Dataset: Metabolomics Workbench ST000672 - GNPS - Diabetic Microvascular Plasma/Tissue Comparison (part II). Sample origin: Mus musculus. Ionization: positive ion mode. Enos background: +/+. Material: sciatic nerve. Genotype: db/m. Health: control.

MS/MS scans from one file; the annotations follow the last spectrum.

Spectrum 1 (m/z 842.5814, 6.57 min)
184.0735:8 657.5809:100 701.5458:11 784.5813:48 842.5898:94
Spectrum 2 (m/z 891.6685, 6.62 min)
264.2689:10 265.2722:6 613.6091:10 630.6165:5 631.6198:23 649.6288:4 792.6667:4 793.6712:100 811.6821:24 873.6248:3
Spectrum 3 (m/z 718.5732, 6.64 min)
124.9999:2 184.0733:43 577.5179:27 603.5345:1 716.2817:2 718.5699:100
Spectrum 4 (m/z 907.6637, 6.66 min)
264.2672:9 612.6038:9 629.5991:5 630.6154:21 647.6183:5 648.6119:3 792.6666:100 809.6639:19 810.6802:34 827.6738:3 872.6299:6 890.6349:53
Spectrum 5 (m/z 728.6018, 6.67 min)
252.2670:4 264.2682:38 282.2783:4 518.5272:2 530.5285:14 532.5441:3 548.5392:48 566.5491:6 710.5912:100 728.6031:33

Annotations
1 (842.5814): [M+H]+ of PS 40:3, C46H84NO10P.
Peaks:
  m/z 842.5898 C46H85NO10P+ (precursor)
  m/z 784.5813 C44H83NO8P+ loss of C2H2O2
  m/z 701.5458 C40H78O7P+ loss of C6H7NO3
  m/z 657.5809 C43H77O4+ loss of C3H8NO6P
  m/z 184.0735 C5H15NO4P+
2 (891.6685): Not annotated.
3 (718.5732): Lipid: PC O-32:1 (C40H80NO7P, [M+H]+).
Peaks:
  m/z 718.5699 C40H81NO7P+ (precursor)
  m/z 577.5179 C37H69O4+ loss of C3H12NO3P
  m/z 184.0733 C5H15NO4P+
4 (907.6637): Likely formula C48H91NO11S ([M+NH4]+, ion C48H95N2O11S+).
Peaks:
  m/z 890.6349 C48H92NO11S+ loss of NH3
  m/z 872.6299 C48H90NO10S+ loss of H2O + NH3
  m/z 810.6802 C48H92NO8+ loss of H3NO3S
  m/z 647.6183 C43H83OS+
  m/z 630.6154 C42H80NO2+
  m/z 264.2672 C18H34N+
5 (728.6018): Lipid: HexCer 18:1;O2/18:0 (C42H81NO8, [M+H]+).
Peaks:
  m/z 728.6031 C42H82NO8+ (precursor)
  m/z 710.5912 C42H80NO7+ loss of H2O
  m/z 566.5491 C36H72NO3+ loss of C6H10O5
  m/z 548.5392 C36H70NO2+ loss of C6H12O6
  m/z 530.5285 C36H68NO+ loss of C6H14O7
  m/z 282.2783 C18H36NO+
  m/z 264.2682 C18H34N+
